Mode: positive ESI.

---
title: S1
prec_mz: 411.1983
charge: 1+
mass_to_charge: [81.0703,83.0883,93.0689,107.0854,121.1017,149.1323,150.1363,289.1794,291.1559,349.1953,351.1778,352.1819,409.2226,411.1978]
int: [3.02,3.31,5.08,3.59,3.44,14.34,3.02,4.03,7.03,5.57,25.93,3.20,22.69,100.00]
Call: Ion C19H32NaO8+, likely [M+Na]+ of C19H32O8; structure open. (p = 0.95). Eluted at 210 s.
Peak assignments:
411.1978: C19H32NaO8+ precursor
351.1778: C17H28NaO6+ (loss of C2H4O2)
291.1559: C15H24NaO4+ (loss of C4H8O4)
289.1794: C18H25O3+ (loss of CH7NaO5)
149.1323: C11H17+
121.1017: C9H13+
107.0854: C8H11+
93.0689: C7H9+
81.0703: C6H9+

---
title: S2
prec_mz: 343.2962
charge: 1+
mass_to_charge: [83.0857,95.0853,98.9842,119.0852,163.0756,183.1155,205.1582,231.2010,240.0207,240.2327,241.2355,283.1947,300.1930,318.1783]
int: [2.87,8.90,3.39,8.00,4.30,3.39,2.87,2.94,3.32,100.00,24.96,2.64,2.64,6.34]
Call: Ion formula C19H39N2O3+; adduct and structure open. Class: Carboxylic acids and derivatives. (p = 0.98). Eluted at 203 s.
Peak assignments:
240.2327: C15H30NO+ (loss of C4H9NO2)
163.0756: C10H11O2+ (loss of C9H28N2O)
119.0852: C9H11+
95.0853: C7H11+

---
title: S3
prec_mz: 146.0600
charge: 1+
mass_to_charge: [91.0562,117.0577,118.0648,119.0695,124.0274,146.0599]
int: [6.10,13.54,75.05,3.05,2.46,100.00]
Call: Ion formula C9H8NO+; adduct and structure open. (p = 1.00). Eluted at 151 s.
Peak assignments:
146.0599: C9H8NO+ precursor
118.0648: C8H8N+ (loss of CO)
117.0577: C8H7N+•

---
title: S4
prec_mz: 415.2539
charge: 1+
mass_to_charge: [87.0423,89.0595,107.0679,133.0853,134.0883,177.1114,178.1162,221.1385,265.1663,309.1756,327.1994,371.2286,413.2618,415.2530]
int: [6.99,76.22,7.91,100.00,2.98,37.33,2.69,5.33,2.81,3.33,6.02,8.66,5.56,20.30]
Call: Ion C18H39O10+, likely [M+H]+ of C18H38O10; structure open. (p = 0.96). Eluted at 44 s.
Peak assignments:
415.2530: C18H39O10+ precursor
327.1994: C14H31O8+ (loss of C4H8O2)
221.1385: C10H21O5+ (loss of C8H18O5)
177.1114: C8H17O4+
133.0853: C6H13O3+
89.0595: C4H9O2+
Candidates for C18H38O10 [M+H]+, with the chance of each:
Nonaethylene glycol, OCCOCCOCCOCCOCCOCCOCCOCCOCCO, p=30%
other, p=70%

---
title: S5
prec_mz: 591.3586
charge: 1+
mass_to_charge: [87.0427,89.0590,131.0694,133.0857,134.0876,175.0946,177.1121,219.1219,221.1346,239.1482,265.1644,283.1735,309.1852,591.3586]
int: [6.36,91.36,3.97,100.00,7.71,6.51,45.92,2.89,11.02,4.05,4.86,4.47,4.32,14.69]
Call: Tentative: HO-PEG13-OH (C26H54O14, [M+H]+), OCCOCCOCCOCCOCCOCCOCCOCCOCCOCCOCCOCCOCCO, or a close isomer. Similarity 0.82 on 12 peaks. Eluted at 138 s.
Peak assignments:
591.3586: C26H55O14+ precursor
265.1644: C12H25O6+
177.1121: C8H17O4+
133.0857: C6H13O3+
131.0694: C6H11O3+
89.0590: C4H9O2+

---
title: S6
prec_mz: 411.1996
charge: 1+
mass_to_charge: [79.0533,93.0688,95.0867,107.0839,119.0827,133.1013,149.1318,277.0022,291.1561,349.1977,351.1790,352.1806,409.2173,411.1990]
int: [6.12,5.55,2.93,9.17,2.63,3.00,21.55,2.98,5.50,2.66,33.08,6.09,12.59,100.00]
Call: Ion C19H32NaO8+, likely [M+Na]+ of C19H32O8; structure open. Class: Carboxylic acids and derivatives. (p = 0.94). Eluted at 211 s.
Peak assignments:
411.1990: C19H32NaO8+ precursor
351.1790: C19H27O6+ (loss of H5NaO2)
349.1977: C18H30NaO5+ (loss of CH2O3)
291.1561: C15H24NaO4+ (loss of C4H8O4)
149.1318: C11H17+
133.1013: C10H13+
93.0688: C7H9+
79.0533: C6H7+

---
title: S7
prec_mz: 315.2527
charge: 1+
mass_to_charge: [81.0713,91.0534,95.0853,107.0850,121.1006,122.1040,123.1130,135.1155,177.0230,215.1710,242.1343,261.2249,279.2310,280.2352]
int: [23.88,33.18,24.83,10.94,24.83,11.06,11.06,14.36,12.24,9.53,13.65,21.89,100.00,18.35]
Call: Ion formula C18H35O4+; adduct and structure open. (p = 1.00). Eluted at 208 s.
Peak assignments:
279.2310: C18H31O2+ (loss of 2 H2O)
121.1006: C9H13+ (loss of C9H22O4)
107.0850: C8H11+
95.0853: C7H11+
91.0534: C7H7+

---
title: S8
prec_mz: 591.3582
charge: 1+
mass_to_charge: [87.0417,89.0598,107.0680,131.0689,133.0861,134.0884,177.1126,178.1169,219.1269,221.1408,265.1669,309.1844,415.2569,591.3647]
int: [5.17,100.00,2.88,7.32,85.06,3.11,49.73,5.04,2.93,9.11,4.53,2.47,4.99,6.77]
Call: Best structure, with high confidence: HO-PEG13-OH, OCCOCCOCCOCCOCCOCCOCCOCCOCCOCCOCCOCCOCCO (C26H54O14, [M+H]+). (p = 0.93). Eluted at 138 s.
Peak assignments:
177.1126: C8H17O4+ (*CCOCCOCCOCCO)
133.0861: C6H13O3+ (*CCOCCOCCO)
89.0598: C4H9O2+ (*CCOCCO)
Candidates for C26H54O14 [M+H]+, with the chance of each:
HO-PEG13-OH, OCCOCCOCCOCCOCCOCCOCCOCCOCCOCCOCCOCCOCCO, p=93%
other, p=7%

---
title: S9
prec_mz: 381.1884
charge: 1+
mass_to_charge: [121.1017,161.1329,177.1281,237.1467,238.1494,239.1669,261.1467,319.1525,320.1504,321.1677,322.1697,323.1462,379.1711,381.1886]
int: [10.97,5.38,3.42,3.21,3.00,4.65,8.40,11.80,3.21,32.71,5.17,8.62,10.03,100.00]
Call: Ion C18H30NaO7+, likely [M+Na]+ of C18H30O7; structure open. (p = 0.96). Eluted at 188 s.
Peak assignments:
381.1886: C18H30NaO7+ precursor
323.1462: C15H24NaO6+ (loss of C3H6O)
321.1677: C16H26NaO5+ (loss of C2H4O2)
261.1467: C14H22NaO3+ (loss of C4H8O4)
237.1467: C12H22NaO3+ (loss of C6H8O4)
161.1329: C12H17+
121.1017: C9H13+
Candidates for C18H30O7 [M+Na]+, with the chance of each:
2-[6-(2,4-diacetyloxybutyl)-3-methyloxan-2-yl]ethyl acetate, CC(=O)OCCC(CC1CCC(C)C(CCOC(C)=O)O1)OC(C)=O, p=16%
other, p=84%

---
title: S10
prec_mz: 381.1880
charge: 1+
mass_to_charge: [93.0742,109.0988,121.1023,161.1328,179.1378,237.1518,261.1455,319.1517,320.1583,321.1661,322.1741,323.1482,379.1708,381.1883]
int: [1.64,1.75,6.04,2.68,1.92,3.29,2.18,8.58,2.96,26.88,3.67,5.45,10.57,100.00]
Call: Ion C18H30NaO7+, likely [M+Na]+ of C18H30O7; structure open. (p = 0.96). Eluted at 189 s.
Peak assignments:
381.1883: C18H30NaO7+ precursor
321.1661: C16H26NaO5+ (loss of C2H4O2)
320.1583: C16H25NaO5+•
319.1517: C16H24NaO5+ (loss of C2H6O2)
261.1455: C14H22NaO3+ (loss of C4H8O4)
161.1328: C12H17+
Candidates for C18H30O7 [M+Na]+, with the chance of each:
2-[6-(2,4-diacetyloxybutyl)-3-methyloxan-2-yl]ethyl acetate, CC(=O)OCCC(CC1CCC(C)C(CCOC(C)=O)O1)OC(C)=O, p=16%
other, p=84%

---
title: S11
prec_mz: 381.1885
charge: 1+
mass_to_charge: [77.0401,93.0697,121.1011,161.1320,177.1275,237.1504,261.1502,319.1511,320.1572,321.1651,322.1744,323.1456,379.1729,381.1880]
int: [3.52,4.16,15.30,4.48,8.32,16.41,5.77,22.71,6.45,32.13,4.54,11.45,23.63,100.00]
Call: Ion C18H30NaO7+, likely [M+Na]+ of C18H30O7; structure open. (p = 0.96). Eluted at 187 s.
Peak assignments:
381.1880: C18H30NaO7+ precursor
323.1456: C15H24NaO6+ (loss of C3H6O)
321.1651: C16H26NaO5+ (loss of C2H4O2)
319.1511: C16H24NaO5+ (loss of C2H6O2)
177.1275: C12H17O+
161.1320: C12H17+
121.1011: C9H13+
93.0697: C7H9+
Candidates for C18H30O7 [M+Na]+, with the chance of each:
2-[6-(2,4-diacetyloxybutyl)-3-methyloxan-2-yl]ethyl acetate, CC(=O)OCCC(CC1CCC(C)C(CCOC(C)=O)O1)OC(C)=O, p=16%
other, p=84%

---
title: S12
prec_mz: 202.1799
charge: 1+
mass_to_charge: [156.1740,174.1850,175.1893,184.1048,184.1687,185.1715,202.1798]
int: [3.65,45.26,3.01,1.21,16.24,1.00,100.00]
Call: Ion C11H24NO2+, likely [M+H]+ of C11H23NO2; structure open. (p = 0.97). Eluted at 186 s.
Peak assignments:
202.1798: C11H24NO2+ precursor
184.1687: C11H22NO+ (loss of H2O)
174.1850: C10H24NO+ (loss of CO)
156.1740: C10H22N+ (loss of CH2O2)
Candidates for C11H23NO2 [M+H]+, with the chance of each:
CCCCCCCCN(C=O)CCO (in silico), p=18%
other, p=82%

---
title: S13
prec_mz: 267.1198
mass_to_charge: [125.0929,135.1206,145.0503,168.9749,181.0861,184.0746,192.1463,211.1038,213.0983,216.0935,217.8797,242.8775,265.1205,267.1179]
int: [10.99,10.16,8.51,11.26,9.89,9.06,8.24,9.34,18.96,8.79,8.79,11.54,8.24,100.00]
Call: Unassigned. Eluted at 155 s.

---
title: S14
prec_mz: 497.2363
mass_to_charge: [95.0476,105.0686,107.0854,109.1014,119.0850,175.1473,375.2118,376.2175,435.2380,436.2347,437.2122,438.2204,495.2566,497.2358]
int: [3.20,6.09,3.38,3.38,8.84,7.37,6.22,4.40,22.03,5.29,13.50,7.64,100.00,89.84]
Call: No annotation. Eluted at 213 s.

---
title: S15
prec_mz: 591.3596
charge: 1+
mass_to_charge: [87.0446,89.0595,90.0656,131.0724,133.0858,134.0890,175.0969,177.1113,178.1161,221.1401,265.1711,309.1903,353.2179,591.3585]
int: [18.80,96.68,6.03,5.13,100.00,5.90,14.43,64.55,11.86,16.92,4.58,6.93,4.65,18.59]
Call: [M+H]+ of C26H54O14. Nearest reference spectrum HO-PEG13-OH, OCCOCCOCCOCCOCCOCCOCCOCCOCCOCCOCCOCCOCCO; the fit is partial, so an isomer is as likely. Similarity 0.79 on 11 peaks. Eluted at 137 s.
Peak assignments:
591.3585: C26H55O14+ precursor
177.1113: C8H17O4+
175.0969: C8H15O4+
133.0858: C6H13O3+
89.0595: C4H9O2+
87.0446: C4H7O2+

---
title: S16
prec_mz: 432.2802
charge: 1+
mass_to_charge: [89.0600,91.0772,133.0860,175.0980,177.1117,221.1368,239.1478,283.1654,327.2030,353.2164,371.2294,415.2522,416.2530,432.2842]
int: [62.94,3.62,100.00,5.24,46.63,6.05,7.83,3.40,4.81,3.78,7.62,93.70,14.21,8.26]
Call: Nonaethylene glycol, OCCOCCOCCOCCOCCOCCOCCOCCOCCO or a close isomer (C18H38O10, [M+NH4]+). Class: Organooxygen compounds. (p = 0.91). Eluted at 46 s.
Peak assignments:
432.2842: C18H42NO10+ precursor
415.2522: C18H39O10+ (loss of NH3)
239.1478: C10H23O6+ (loss of C8H19NO4)
177.1117: C8H17O4+
133.0860: C6H13O3+
89.0600: C4H9O2+
Candidates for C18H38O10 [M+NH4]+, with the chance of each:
Nonaethylene glycol, OCCOCCOCCOCCOCCOCCOCCOCCOCCO, p=43%
other, p=57%

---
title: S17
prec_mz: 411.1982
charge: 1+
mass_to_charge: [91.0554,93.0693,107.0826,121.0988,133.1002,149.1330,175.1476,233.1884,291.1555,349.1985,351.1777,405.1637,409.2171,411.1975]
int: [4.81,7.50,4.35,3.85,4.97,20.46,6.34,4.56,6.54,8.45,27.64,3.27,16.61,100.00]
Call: Ion formula C19H32NaO8+; adduct and structure open. (p = 0.91). Eluted at 213 s.
Peak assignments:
411.1975: C19H32NaO8+ precursor
351.1777: C17H28NaO6+ (loss of C2H4O2)
349.1985: C18H30NaO5+ (loss of CH2O3)
291.1555: C15H24NaO4+ (loss of C4H8O4)
175.1476: C13H19+
149.1330: C11H17+
133.1002: C10H13+
93.0693: C7H9+

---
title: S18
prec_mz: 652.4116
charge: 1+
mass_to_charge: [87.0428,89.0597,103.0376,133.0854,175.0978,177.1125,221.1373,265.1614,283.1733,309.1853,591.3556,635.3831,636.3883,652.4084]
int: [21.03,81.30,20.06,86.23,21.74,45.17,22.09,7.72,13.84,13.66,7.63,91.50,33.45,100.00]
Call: Ion formula C28H62NO15+; adduct and structure open. (p = 1.00). Eluted at 141 s.
Peak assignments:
652.4084: C28H62NO15+ precursor
635.3831: C28H59O15+ (loss of NH3)
591.3556: C26H55O14+ (loss of C2H7NO)
309.1853: C21H25O2+
283.1733: C12H27O7+
221.1373: C10H21O5+
177.1125: C8H17O4+
175.0978: C11H13NO+•
133.0854: C6H13O3+
89.0597: C4H9O2+

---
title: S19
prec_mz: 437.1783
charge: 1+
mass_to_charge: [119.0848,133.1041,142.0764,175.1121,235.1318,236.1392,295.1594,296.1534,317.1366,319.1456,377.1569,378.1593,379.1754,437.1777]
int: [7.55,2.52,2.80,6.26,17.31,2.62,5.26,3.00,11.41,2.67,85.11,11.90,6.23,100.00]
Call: Ion C20H30NaO9+, likely [M+Na]+ of C20H30O9; structure open. Class: Carboxylic acids and derivatives. (p = 0.96). Eluted at 175 s.
Peak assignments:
437.1777: C20H30NaO9+ precursor
379.1754: C20H27O7+ (loss of H3NaO2)
377.1569: C18H26NaO7+ (loss of C2H4O2)
235.1318: C14H19O3+
175.1121: C12H15O+
119.0848: C9H11+
Candidates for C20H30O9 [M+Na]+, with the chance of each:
C=C(CCOC(C)=O)CC1CC(OC(C)=O)C(OC(C)=O)C(CCOC(C)=O)O1, p=11%
CC(=O)OC(C)CC(CC(CC1CC2CC(CC(=O)O2)O1)OC(C)=O)OC(C)=O (in silico), p=9%
CC(=O)OC(C)CC(CC(CC1CC(OC(C)=O)C=CO1)OC(C)=O)OC(C)=O (in silico), p=5%
C=CC(CC(COC(C)=O)OC(C)=O)OC(C=C)CC(COC(C)=O)OC(C)=O, p=4%
other, p=71%

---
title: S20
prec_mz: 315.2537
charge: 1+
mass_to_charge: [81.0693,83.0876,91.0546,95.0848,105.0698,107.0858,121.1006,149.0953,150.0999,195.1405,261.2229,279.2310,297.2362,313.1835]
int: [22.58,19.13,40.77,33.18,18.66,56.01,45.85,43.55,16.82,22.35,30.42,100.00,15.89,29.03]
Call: Ion formula C18H35O4+; adduct and structure open. (p = 0.93). Eluted at 209 s.
Peak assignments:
279.2310: C18H31O2+ (loss of 2 H2O)
149.0953: C10H13O+ (loss of C8H22O3)
121.1006: C9H13+ (loss of C9H22O4)
107.0858: C8H11+
105.0698: C8H9+
95.0848: C7H11+
91.0546: C7H7+
81.0693: C6H9+

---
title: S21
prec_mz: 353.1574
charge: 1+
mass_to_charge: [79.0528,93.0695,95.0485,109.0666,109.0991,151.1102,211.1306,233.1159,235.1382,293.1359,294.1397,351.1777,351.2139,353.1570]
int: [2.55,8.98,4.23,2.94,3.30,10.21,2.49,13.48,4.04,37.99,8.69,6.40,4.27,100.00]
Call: Ion formula C16H26NaO7+; adduct and structure open. (p = 0.94). Eluted at 172 s.
Peak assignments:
353.1570: C16H26NaO7+ precursor
293.1359: C14H22NaO5+ (loss of C2H4O2)
233.1159: C14H17O3+ (loss of C2H9NaO4)
211.1306: C10H20NaO3+ (loss of C6H6O4)
95.0485: C6H7O+
93.0695: C7H9+

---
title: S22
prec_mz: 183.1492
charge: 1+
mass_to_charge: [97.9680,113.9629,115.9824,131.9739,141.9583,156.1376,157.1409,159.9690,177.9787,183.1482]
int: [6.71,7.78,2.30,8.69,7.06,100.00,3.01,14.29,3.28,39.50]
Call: Ion C10H19N2O+, likely [M+H]+ of C10H18N2O; structure open. (p = 0.92). Eluted at 86 s.
Peak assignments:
183.1482: C10H19N2O+ precursor
156.1376: C9H18NO+ (loss of HCN)

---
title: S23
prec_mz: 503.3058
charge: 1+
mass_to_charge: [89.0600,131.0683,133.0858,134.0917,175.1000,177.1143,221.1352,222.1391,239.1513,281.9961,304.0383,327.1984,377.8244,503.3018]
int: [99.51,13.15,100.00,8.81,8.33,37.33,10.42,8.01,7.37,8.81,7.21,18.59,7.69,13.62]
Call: Ion formula C22H47O12+; adduct and structure open. Another ion of the same compound would help confirm this. (p = 0.96). Eluted at 92 s.
Peak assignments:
503.3018: C22H47O12+ precursor
133.0858: C6H13O3+
89.0600: C4H9O2+

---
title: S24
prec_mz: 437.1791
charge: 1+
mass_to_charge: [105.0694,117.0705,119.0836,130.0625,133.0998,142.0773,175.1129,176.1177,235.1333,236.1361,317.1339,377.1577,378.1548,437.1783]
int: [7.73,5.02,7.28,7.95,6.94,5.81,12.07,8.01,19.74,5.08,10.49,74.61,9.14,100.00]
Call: Ion C20H30NaO9+, likely [M+Na]+ of C20H30O9; structure open. Class: Carboxylic acids and derivatives. (p = 0.95). Eluted at 173 s.
Peak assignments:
437.1783: C20H30NaO9+ precursor
317.1339: C16H22NaO5+ (loss of C4H8O4)
235.1333: C14H19O3+
117.0705: C9H9+
105.0694: C8H9+
Candidates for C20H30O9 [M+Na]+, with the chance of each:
C=C(CCOC(C)=O)CC1CC(OC(C)=O)C(OC(C)=O)C(CCOC(C)=O)O1, p=11%
CC(=O)OC(C)CC(CC(CC1CC2CC(CC(=O)O2)O1)OC(C)=O)OC(C)=O (in silico), p=9%
CC(=O)OC(C)CC(CC(CC1CC(OC(C)=O)C=CO1)OC(C)=O)OC(C)=O (in silico), p=5%
C=CC(CC(COC(C)=O)OC(C)=O)OC(C=C)CC(COC(C)=O)OC(C)=O, p=4%
other, p=71%

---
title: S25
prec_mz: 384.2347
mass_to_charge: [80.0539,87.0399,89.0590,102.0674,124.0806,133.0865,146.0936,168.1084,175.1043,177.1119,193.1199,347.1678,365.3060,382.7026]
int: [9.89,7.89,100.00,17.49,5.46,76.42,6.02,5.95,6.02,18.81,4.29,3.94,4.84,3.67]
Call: Unassigned. Eluted at 148 s.

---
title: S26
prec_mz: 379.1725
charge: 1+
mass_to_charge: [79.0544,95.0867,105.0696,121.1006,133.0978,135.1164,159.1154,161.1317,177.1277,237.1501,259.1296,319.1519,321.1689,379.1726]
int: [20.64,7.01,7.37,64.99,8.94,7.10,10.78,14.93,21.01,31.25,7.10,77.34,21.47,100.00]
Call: Ion C18H28NaO7+, likely [M+Na]+ of C18H28O7; structure open. Class: Carboxylic acids and derivatives. (p = 0.94). Eluted at 186 s.
Peak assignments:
379.1726: C18H28NaO7+ precursor
321.1689: C18H25O5+ (loss of H3NaO2)
319.1519: C16H24NaO5+ (loss of C2H4O2)
259.1296: C14H20NaO3+ (loss of C4H8O4)
177.1277: C12H17O+
161.1317: C12H17+
135.1164: C10H15+
121.1006: C9H13+
105.0696: C8H9+
79.0544: C6H7+

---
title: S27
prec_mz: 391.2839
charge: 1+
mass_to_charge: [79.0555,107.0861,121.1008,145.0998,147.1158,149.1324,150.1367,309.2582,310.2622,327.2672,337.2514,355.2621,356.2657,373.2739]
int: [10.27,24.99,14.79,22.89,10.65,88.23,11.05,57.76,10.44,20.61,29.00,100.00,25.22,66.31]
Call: Ion C24H39O4+, likely [M+H]+ of C24H38O4; structure open. Class: Steroids and steroid derivatives. (p = 0.96). Eluted at 212 s.
Peak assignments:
373.2739: C24H37O3+ (loss of H2O)
355.2621: C24H35O2+ (loss of 2 H2O)
337.2514: C24H33O+ (loss of 3 H2O)
327.2672: C23H35O+ (loss of CH2O2 + H2O)
309.2582: C23H33+ (loss of CH6O4)
149.1324: C11H17+
147.1158: C11H15+
121.1008: C9H13+
107.0861: C8H11+
Candidates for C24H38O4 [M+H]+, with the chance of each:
12-Ketolithocholic acid, CC(CCC(=O)O)C1CCC2C3CCC4CC(O)CCC4(C)C3CC(=O)C12C, p=21%
3beta-Hydroxy-11-oxo-5beta-cholan-24-oic Acid, CC(CCC(=O)O)C1CCC2C3CCC4CC(O)CCC4(C)C3C(=O)CC12C, p=6%
3a,7k-chenodeoxy-cholic-acid, CC(CCC(=O)O)C1CCC2C3C(=O)CC4CC(O)CCC4(C)C3CCC12C, p=6%
7beta-Hydroxy-12-oxo-5beta-cholan-24-oic Acid, CC(CCC(=O)O)C1CCC2C3C(O)CC4CCCCC4(C)C3CC(=O)C12C, p=3%
other, p=64%

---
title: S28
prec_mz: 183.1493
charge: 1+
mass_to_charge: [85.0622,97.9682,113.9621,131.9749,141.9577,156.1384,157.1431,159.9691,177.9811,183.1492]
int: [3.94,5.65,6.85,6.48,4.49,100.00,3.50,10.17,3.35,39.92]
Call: Ion C10H19N2O+, likely [M+H]+ of C10H18N2O; structure open. (p = 0.92). Eluted at 88 s.
Peak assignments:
183.1492: C10H19N2O+ precursor
156.1384: C9H18NO+ (loss of HCN)

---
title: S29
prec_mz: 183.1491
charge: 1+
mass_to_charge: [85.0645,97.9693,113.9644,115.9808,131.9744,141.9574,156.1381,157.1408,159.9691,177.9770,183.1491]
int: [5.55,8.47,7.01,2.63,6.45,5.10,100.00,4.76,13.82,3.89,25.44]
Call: Ion C10H19N2O+, likely [M+H]+ of C10H18N2O; structure open. (p = 0.92). Eluted at 87 s.
Peak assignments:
183.1491: C10H19N2O+ precursor
156.1381: C9H18NO+ (loss of HCN)
85.0645: C5H9O+ (loss of C5H10N2)

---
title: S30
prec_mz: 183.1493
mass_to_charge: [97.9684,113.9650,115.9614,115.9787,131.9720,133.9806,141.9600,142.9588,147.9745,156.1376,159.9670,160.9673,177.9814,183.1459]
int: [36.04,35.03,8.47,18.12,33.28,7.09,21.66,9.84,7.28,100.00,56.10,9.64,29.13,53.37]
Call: Unknown. Eluted at 123 s.

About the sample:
Organism: Homo sapiens
Mass spectrometer: maXis
Preparation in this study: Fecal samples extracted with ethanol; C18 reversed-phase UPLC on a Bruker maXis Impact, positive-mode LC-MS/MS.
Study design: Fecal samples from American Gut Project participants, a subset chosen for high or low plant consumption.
Run details: method: C18 RP-UPLC, Bruker maXis Impact, positive mode; extract: ethanol; material: feces
Data set: AGP high/low plant consumption subset
MassIVE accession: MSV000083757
